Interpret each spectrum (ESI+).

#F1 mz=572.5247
s > 40 % | 256.265, 280.261 [C18H34NO+], 298.274 [C18H36NO2+], 536.500 [C34H66NO3+ (loss of 2 H2O)]
m 10–40 % | 200.951, 281.253, 310.276, 316.282 [C18H38NO3+], 334.284, 554.513 [C34H68NO4+ (loss of H2O)]
-> Ion formula C34H70NO5+; adduct and structure open. Confidence 0.95. It comes off at 8.8 min.

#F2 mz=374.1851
s > 40 % | 330.196 [C19H25FN3O+ (loss of CO2)]
m 10–40 % | 302.165, 331.199, 360.171 [C19H23FN3O3+ (loss of CH2)], 374.185 [precursor]
w ≤ 10 % | 245.108, 289.097 [C15H14FN2O3+ (loss of C5H11N)], 303.115, 342.162 [C19H21FN3O2+ (loss of CH4O)], 361.174
-> Likely formula C20H24FN3O3 ([M+H]+, ion C20H25FN3O3+). Confidence 0.90. It comes off at 2.9 min.

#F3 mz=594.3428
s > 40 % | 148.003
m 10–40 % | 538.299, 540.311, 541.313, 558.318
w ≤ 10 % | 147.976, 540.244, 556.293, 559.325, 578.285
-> Ion formula C30H53NNaO7S+; adduct and structure open. Class: Steroids and steroid derivatives. Confidence 0.96. It comes off at 5.1 min.

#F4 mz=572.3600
s > 40 % | 393.313 [C28H41O+], 518.331 [C30H48NO4S+ (loss of 3 H2O)], 519.332
m 10–40 % | 126.021 [C2H8NO3S+], 199.149 [C15H19+], 213.165 [C13H25S+], 227.179 [C17H23+], 253.194 [C19H25+], 255.212 [C16H31S+], 264.131
-> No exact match. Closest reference: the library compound, CC(CCC(=O)NCCS(=O)(=O)O)C1C(O)CC2C3C(O)CC4CC(O)CCC4(C)C3CCC21C ([M+H]+ 516.2990), shifted by +56.0626 (+C4H8). Likely C30H53NO7S, observed as [M+H]+. The scaffold is a hypothesis. It comes off at 5.1 min.

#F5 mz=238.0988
s > 40 % | 125.015 [C7H6Cl+]
m 10–40 % | 127.011, 163.030 [C10H8Cl+ (loss of C3H9NO)], 165.011, 179.060
w ≤ 10 % | 129.071, 152.025 [C8H7ClN+ (loss of C5H10O)], 165.041, 207.058 [C12H12ClO+ (loss of CH5N)], 220.087 [C13H15ClN+ (loss of H2O)]
-> Ion formula C13H17ClNO+; adduct and structure open. Class: Benzene and substituted derivatives. Confidence 1.00. It comes off at 2.8 min.

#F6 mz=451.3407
s > 40 % | 355.263 [C24H35O2+ (loss of C3H12O3)], 397.310 [C27H41O2+ (loss of 3 H2O)]
m 10–40 % | 161.132 [C12H17+], 215.179 [C16H23+], 227.179 [C17H23+], 245.153 [C16H21O2+], 261.186 [C17H25O2+], 343.263, 356.263, 385.305
-> Likely formula C27H46O5 ([M+H]+, ion C27H47O5+). Class: Steroids and steroid derivatives. Confidence 0.97. It comes off at 6.4 min.
Chance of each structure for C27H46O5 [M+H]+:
  CC(C)OC(=O)CCC(C)C1CCC2C3C(O)CC4CC(O)CCC4(C)C3CC(O)C12C: 0.30
  CCCC1C(O)C2C(CC(O)C3(C)C(C(C)CCC(=O)O)CCC23)C2(C)CCC(O)CC12: 0.08
  CCOC1CCC2(C)C(C1)CC(OC)C1C2CC(O)C2(C)C(C(C)CCC(=O)O)CCC12: 0.05
  CC(C)OC1CC2CC(O)CCC2(C)C2CC(O)C3(C)C(C(C)CCC(=O)O)CCC3C12: 0.05
  CCC1C(O)C2C(CC(O)C3(C)C(C(C)CC(C)C(=O)O)CCC23)C2(C)CCC(O)CC12: 0.05
  other: 0.47

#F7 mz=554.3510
s > 40 % | 255.210 [C19H27+], 262.108, 393.315, 518.327 [C30H48NO4S+ (loss of 2 H2O)]
m 10–40 % | 109.100 [C8H13+], 126.022 [C2H8NO3S+], 135.115 [C10H15+], 173.132 [C13H17+], 213.163 [C16H21+], 519.336 [C30H49NO4S+•]
-> Ion formula C30H52NO6S+; adduct and structure open. Confidence 0.96. It comes off at 5.5 min.

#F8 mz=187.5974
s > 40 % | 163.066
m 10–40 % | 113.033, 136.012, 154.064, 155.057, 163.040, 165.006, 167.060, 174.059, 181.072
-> Unknown. It comes off at 2.8 min.

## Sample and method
Source given for the study: animalia
Mass spectrometer: maXis
Preparation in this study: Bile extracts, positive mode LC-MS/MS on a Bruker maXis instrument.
Method: positive mode LC-MS/MS, maXis
Material: bile
Study: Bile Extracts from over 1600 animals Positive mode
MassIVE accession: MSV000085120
